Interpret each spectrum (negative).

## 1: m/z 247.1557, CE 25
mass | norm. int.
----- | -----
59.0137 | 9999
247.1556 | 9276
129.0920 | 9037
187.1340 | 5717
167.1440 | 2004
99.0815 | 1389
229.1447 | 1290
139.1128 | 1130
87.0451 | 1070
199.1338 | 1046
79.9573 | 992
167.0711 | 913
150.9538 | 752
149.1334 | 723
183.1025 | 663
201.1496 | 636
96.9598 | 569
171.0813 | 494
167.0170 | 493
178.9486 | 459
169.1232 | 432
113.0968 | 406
Composition C12H23O5-; not identified further. Estimated probability 0.97.
Peak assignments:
  247.1556: C12H23O5- precursor
  229.1447: C12H21O4- (H2O lost)
  201.1496: C11H21O3- (CH2O2 lost)
  199.1338: C11H19O3- (CH4O2 lost)
  187.1340: C10H19O3- (C2H4O2 lost)
  183.1025: C10H15O3- (C2H8O2 lost)
  169.1232: C10H17O2- (C2H6O3 lost)
  167.1440: C11H19O- (CH4O4 lost)
  167.0711: C9H11O3- (C3H12O2 lost)
  149.1334: C11H17- (CH6O5 lost)
  139.1128: C9H15O- (C3H8O4 lost)
  129.0920: C7H13O2- (C5H10O3 lost)
  113.0968: C7H13O- (C5H10O4 lost)
  99.0815: C6H11O- (C6H12O4 lost)
  87.0451: C4H7O2- (C8H16O3 lost)
  59.0137: C2H3O2- (C10H20O3 lost)

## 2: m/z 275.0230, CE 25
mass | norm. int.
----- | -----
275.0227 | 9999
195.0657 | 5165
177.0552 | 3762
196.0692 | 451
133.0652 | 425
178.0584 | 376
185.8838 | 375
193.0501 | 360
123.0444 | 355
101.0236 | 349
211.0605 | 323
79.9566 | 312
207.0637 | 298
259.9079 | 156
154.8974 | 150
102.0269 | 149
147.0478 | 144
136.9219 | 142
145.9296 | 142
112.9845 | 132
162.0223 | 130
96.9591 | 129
Likely formula C10H12O7S ([M-H]-, ion C10H11O7S-). Estimated probability 0.96.
Peak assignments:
  275.0227: C10H11O7S- precursor
  211.0605: C10H11O5- (O2S lost)
  195.0657: C10H11O4- (SO3 lost)
  193.0501: C10H9O4- (H2O3S lost)
  177.0552: C10H9O3- (H2O4S lost)
  133.0652: C9H9O- (CH2O6S lost)
  123.0444: C7H7O2- (C3H4O5S lost)
  101.0236: C4H5O3- (C6H6O4S lost)

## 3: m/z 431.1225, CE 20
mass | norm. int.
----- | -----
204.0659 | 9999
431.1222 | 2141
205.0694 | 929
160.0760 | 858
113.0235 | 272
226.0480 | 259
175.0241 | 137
Composition C22H20N2NaO6-; not identified further. This ion alone may not settle the call. Estimated probability 0.93.
Peak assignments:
  431.1222: C22H20N2NaO6- precursor
  204.0659: C11H10NO3-
  160.0760: C10H10NO-

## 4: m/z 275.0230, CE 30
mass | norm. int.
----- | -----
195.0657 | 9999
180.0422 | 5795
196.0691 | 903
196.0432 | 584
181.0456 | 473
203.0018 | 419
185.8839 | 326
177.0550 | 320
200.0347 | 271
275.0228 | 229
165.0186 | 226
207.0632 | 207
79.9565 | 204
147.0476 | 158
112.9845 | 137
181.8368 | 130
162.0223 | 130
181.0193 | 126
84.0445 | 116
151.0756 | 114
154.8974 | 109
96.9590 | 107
Likely formula C10H12O7S ([M-H]-, ion C10H11O7S-). Estimated probability 0.99.
Peak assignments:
  275.0228: C10H11O7S- precursor
  203.0018: C7H7O5S- (C3H4O2 lost)
  195.0657: C10H11O4- (SO3 lost)
  180.0422: C9H8O4-•

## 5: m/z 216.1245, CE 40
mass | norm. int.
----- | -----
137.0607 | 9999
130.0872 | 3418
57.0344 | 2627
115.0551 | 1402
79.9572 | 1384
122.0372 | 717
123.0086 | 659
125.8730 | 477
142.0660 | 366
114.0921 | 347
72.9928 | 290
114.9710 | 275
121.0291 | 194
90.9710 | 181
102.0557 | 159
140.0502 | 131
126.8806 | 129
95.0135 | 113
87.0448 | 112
Composition C10H18NO4-; not identified further. Class: Carboxylic acids and derivatives. Estimated probability 1.00.
Peak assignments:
  137.0607: C8H9O2- (C2H9NO2 lost)
  130.0872: C6H12NO2- (C4H6O2 lost)
  115.0551: C9H7- (CH11NO4 lost)
  57.0344: C3H5O- (C7H13NO3 lost)

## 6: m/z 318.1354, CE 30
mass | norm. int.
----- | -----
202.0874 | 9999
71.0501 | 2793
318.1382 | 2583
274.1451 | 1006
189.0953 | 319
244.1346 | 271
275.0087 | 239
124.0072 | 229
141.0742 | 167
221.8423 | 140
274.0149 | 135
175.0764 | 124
Tentative composition C17H20NO5-. Estimated probability 0.62.
Peak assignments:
  318.1382: C17H20NO5- precursor
  274.1451: C16H20NO3- (CO2 lost)
  202.0874: C12H12NO2- (C5H8O3 lost)
  71.0501: C4H7O-

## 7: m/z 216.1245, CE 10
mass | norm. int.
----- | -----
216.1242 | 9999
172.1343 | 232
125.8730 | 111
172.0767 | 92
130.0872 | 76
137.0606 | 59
Composition C10H18NO4-; not identified further. Estimated probability 0.96.
Peak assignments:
  216.1242: C10H18NO4- precursor
  172.1343: C9H18NO2- (CO2 lost)
  137.0606: C8H9O2- (C2H9NO2 lost)
  130.0872: C6H12NO2- (C4H6O2 lost)

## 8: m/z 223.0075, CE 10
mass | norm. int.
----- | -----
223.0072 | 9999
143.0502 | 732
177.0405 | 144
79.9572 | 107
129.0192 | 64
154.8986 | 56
Likely formula C10H8O4S ([M-H]-, ion C10H7O4S-). Class: Naphthalenes. Estimated probability 0.99.
Ranked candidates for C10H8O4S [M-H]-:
  1-Hydroxynaphthalene-4-sulfonic acid, O=S(=O)(O)c1ccc(O)c2ccccc12: 0.27
  2-naphthyl sulfate, O=S(=O)(O)Oc1ccc2ccccc2c1: 0.07
  naphthalen-1-yl hydrogen sulfate, O=S(=O)(O)Oc1cccc2ccccc12: 0.06
  2-hydroxynaphthalene-1-sulfonic acid, O=S(=O)(O)c1c(O)ccc2ccccc12: 0.04
  not listed: 0.56
Peak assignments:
  223.0072: C10H7O4S- precursor
  143.0502: C10H7O- (SO3 lost)

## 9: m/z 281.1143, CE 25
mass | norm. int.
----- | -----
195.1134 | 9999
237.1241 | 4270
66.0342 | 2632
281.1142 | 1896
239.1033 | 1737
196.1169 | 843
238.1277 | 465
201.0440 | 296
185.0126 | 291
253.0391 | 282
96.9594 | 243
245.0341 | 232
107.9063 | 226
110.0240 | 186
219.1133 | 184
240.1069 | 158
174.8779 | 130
Likely formula C13H18N2O5 ([M-H]-, ion C13H17N2O5-). Estimated probability 0.94.
Peak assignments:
  281.1142: C13H17N2O5- precursor
  239.1033: C11H15N2O4- (C2H2O lost)
  237.1241: C12H17N2O3- (CO2 lost)
  195.1134: C10H15N2O2- (C3H2O3 lost)
  66.0342: C4H4N-

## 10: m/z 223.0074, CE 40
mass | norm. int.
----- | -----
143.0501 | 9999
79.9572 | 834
Likely formula C10H8O4S ([M-H]-, ion C10H7O4S-). Class: Naphthalenes. Estimated probability 1.00.
Ranked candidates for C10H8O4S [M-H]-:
  2-naphthyl sulfate, O=S(=O)(O)Oc1ccc2ccccc2c1: 0.19
  naphthalen-1-yl hydrogen sulfate, O=S(=O)(O)Oc1cccc2ccccc12: 0.09
  not listed: 0.72
Peak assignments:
  143.0501: C10H7O- (SO3 lost)

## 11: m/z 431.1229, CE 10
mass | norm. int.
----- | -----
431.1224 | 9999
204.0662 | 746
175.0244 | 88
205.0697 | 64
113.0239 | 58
Composition C22H20N2NaO6-; not identified further. This ion alone may not settle the call. Estimated probability 0.94.
Peak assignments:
  431.1224: C22H20N2NaO6- precursor
  204.0662: C11H10NO3-
  175.0244: C6H7O6-
  113.0239: C5H5O3-

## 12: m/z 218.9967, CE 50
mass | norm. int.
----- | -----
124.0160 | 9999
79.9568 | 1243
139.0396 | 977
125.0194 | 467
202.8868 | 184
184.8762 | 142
Likely formula C7H8O6S ([M-H]-, ion C7H7O6S-). Class: Organic sulfuric acids and derivatives. Estimated probability 0.98.
Ranked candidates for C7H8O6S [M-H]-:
  (4-hydroxy-2-methoxyphenyl) hydrogen sulfate, COc1cc(O)ccc1OS(=O)(=O)O: 0.17
  COc1cc(OS(=O)(=O)O)ccc1O (in silico): 0.07
  2-methylpyrogallol sulfate, COc1c(O)cccc1OS(=O)(=O)O: 0.06
  not listed: 0.70
Peak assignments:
  139.0396: C7H7O3- (SO3 lost)
  124.0160: C6H4O3-•

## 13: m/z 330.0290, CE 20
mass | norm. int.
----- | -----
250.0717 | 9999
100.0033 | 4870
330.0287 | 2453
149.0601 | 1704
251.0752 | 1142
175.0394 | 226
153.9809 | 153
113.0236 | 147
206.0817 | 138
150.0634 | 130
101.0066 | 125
Likely formula C12H13NO8S ([M-H]-, ion C12H12NO8S-). Estimated probability 0.96.
Ranked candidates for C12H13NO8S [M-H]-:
  COc1cc(C=CC(=O)NCC(=O)O)ccc1OS(=O)(=O)O (in silico): 0.11
  not listed: 0.89
Peak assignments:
  330.0287: C12H12NO8S- precursor
  250.0717: C12H12NO5- (SO3 lost)
  149.0601: C9H9O2- (C3H3NO6S lost)
  100.0033: C3H2NO3-

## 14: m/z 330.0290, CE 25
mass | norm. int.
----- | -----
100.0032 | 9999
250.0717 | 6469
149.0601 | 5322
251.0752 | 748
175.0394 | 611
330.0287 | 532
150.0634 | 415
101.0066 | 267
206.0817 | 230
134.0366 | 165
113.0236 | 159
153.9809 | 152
Likely formula C12H13NO8S ([M-H]-, ion C12H12NO8S-). Class: Carboxylic acids and derivatives. Estimated probability 0.99.
Ranked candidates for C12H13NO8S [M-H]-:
  COc1cc(C=CC(=O)NCC(=O)O)ccc1OS(=O)(=O)O (in silico): 0.11
  not listed: 0.89
Peak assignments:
  330.0287: C12H12NO8S- precursor
  250.0717: C12H12NO5- (SO3 lost)
  175.0394: C10H7O3- (C2H5NO5S lost)
  149.0601: C9H9O2- (C3H3NO6S lost)
  100.0032: C3H2NO3-

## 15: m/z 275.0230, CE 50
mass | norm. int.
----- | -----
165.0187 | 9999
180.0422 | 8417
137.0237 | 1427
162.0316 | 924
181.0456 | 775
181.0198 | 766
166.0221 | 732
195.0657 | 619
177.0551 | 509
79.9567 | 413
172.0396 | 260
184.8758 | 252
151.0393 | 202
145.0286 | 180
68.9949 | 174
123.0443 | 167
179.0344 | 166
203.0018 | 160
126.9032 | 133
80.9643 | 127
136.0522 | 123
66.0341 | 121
Likely formula C10H12O7S ([M-H]-, ion C10H11O7S-). Estimated probability 0.97.
Ranked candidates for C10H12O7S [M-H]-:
  COc1cc(C(C)=O)cc(OC)c1OS(=O)(=O)O (in silico): 0.12
  COc1cc(C=CO)cc(OC)c1OS(=O)(=O)O (in silico): 0.03
  not listed: 0.85
Peak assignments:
  195.0657: C10H11O4- (SO3 lost)
  180.0422: C9H8O4-•
  177.0551: C10H9O3- (H2O4S lost)
  165.0187: C8H5O4- (C2H6O3S lost)
  137.0237: C7H5O3- (C3H6O4S lost)

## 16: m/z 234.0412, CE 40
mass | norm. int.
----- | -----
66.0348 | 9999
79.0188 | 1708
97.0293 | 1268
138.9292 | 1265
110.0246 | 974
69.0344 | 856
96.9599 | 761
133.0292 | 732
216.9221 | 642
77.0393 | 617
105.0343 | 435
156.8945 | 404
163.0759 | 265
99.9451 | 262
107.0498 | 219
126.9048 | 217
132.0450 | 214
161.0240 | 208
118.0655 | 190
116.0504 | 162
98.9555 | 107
Likely formula C11H9NO5 ([M-H]-, ion C11H8NO5-). Estimated probability 0.95.
Peak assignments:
  133.0292: C8H5O2- (C3H3NO3 lost)
  110.0246: C5H4NO2- (C6H4O3 lost)
  105.0343: C7H5O- (C4H3NO4 lost)
  97.0293: C5H5O2- (C6H3NO3 lost)
  79.0188: C5H3O- (C6H5NO4 lost)
  77.0393: C6H5- (C5H3NO5 lost)
  66.0348: C4H4N- (C7H4O5 lost)

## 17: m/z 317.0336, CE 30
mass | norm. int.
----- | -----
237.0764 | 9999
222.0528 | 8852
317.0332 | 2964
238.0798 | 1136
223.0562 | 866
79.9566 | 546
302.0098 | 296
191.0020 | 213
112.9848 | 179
Likely formula C12H14O8S ([M-H]-, ion C12H13O8S-). Estimated probability 0.99.
Peak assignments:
  317.0332: C12H13O8S- precursor
  237.0764: C12H13O5- (SO3 lost)
  222.0528: C11H10O5-•

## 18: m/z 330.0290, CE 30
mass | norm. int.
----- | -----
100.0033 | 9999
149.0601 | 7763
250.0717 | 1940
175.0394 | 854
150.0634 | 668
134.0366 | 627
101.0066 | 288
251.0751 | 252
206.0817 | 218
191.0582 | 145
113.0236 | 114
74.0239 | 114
Likely formula C12H13NO8S ([M-H]-, ion C12H12NO8S-). Class: Carboxylic acids and derivatives. Estimated probability 0.99.
Ranked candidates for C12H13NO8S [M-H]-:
  COc1cc(C=CC(=O)NCC(=O)O)ccc1OS(=O)(=O)O (in silico): 0.11
  not listed: 0.89
Peak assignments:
  250.0717: C12H12NO5- (SO3 lost)
  175.0394: C10H7O3- (C2H5NO5S lost)
  149.0601: C9H9O2- (C3H3NO6S lost)
  100.0033: C3H2NO3-

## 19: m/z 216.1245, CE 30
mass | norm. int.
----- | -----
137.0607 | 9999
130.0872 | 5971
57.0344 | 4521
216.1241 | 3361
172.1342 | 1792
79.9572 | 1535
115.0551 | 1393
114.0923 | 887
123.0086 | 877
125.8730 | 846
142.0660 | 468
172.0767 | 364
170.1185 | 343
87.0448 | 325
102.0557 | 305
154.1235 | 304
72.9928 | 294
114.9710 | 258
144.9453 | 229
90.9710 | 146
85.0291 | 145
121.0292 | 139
Composition C10H18NO4-; not identified further. Class: Carboxylic acids and derivatives. Estimated probability 1.00.
Peak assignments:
  216.1241: C10H18NO4- precursor
  172.1342: C9H18NO2- (CO2 lost)
  137.0607: C8H9O2- (C2H9NO2 lost)
  130.0872: C6H12NO2- (C4H6O2 lost)
  115.0551: C9H7- (CH11NO4 lost)
  114.0923: C6H12NO- (C4H6O3 lost)
  57.0344: C3H5O- (C7H13NO3 lost)

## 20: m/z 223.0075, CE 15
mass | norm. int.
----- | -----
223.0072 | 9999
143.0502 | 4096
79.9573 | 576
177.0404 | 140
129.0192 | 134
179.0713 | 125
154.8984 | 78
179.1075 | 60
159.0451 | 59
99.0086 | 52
Likely formula C10H8O4S ([M-H]-, ion C10H7O4S-). Class: Naphthalenes. Estimated probability 0.99.
Ranked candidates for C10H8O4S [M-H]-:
  1-Hydroxynaphthalene-4-sulfonic acid, O=S(=O)(O)c1ccc(O)c2ccccc12: 0.27
  2-naphthyl sulfate, O=S(=O)(O)Oc1ccc2ccccc2c1: 0.07
  naphthalen-1-yl hydrogen sulfate, O=S(=O)(O)Oc1cccc2ccccc12: 0.06
  2-hydroxynaphthalene-1-sulfonic acid, O=S(=O)(O)c1c(O)ccc2ccccc12: 0.04
  not listed: 0.56
Peak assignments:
  223.0072: C10H7O4S- precursor
  143.0502: C10H7O- (SO3 lost)

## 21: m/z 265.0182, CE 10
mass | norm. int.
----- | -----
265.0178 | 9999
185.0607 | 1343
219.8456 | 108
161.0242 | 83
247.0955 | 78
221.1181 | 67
Likely formula C12H10O5S ([M-H]-, ion C12H9O5S-). Estimated probability 0.99.
Ranked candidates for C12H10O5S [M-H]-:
  (5-hydroxy-2-phenylphenyl) hydrogen sulfate, O=S(=O)(O)Oc1cc(O)ccc1-c1ccccc1: 0.07
  O=S(=O)(O)Oc1cc(-c2ccccc2)ccc1O (in silico): 0.06
  not listed: 0.87
Peak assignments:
  265.0178: C12H9O5S- precursor
  185.0607: C12H9O2- (SO3 lost)
  161.0242: C9H5O3- (C3H4O2S lost)

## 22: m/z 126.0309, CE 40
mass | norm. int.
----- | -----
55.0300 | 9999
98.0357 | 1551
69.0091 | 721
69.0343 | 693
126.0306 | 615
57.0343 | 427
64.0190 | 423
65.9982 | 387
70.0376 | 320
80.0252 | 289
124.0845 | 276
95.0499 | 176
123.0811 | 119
Composition C4H4N3O2-; not identified further. Estimated probability 1.00.
Peak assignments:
  126.0306: C4H4N3O2- precursor
  98.0357: C3H4N3O- (CO lost)
  69.0091: C2HN2O- (C2H3NO lost)
  55.0300: C2H3N2- (C2HNO2 lost)

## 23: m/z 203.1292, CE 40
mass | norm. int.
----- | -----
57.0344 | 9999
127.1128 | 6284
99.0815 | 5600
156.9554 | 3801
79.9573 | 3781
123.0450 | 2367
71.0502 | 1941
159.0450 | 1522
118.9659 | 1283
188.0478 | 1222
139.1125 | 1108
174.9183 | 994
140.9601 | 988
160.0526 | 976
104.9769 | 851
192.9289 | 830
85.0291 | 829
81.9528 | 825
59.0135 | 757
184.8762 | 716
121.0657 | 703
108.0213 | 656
Composition C10H19O4-; not identified further. Estimated probability 0.99.
Peak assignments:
  139.1125: C9H15O- (CH2O2 + H2O lost)
  127.1128: C8H15O- (C2H4O3 lost)
  123.0450: C7H7O2- (C3H12O2 lost)
  121.0657: C8H9O- (C2H10O3 lost)
  99.0815: C6H11O- (C4H8O3 lost)
  85.0291: C4H5O2- (C6H14O2 lost)
  71.0502: C4H7O- (C6H12O3 lost)
  59.0135: C2H3O2- (C8H16O2 lost)
  57.0344: C3H5O- (C7H14O3 lost)

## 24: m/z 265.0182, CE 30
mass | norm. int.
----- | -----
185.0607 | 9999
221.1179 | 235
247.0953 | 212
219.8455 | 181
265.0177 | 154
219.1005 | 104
Likely formula C12H10O5S ([M-H]-, ion C12H9O5S-). Estimated probability 0.99.
Ranked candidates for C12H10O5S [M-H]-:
  (5-hydroxy-2-phenylphenyl) hydrogen sulfate, O=S(=O)(O)Oc1cc(O)ccc1-c1ccccc1: 0.07
  O=S(=O)(O)Oc1cc(-c2ccccc2)ccc1O (in silico): 0.06
  not listed: 0.87
Peak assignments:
  265.0177: C12H9O5S- precursor
  185.0607: C12H9O2- (SO3 lost)

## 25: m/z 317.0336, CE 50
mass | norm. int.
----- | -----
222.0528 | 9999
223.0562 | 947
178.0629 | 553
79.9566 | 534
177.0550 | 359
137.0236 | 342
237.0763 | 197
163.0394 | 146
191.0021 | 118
Likely formula C12H14O8S ([M-H]-, ion C12H13O8S-). Class: Organic sulfuric acids and derivatives. Estimated probability 1.00.
Ranked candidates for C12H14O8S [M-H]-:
  COc1c(O)cc(CC2CCC(=O)O2)cc1OS(=O)(=O)O (in silico): 0.06
  COc1cc(CC2CCC(=O)O2)cc(OS(=O)(=O)O)c1O (in silico): 0.05
  not listed: 0.89
Peak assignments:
  222.0528: C11H10O5-•

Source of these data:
Species named by the depositors: Homo sapiens
Title: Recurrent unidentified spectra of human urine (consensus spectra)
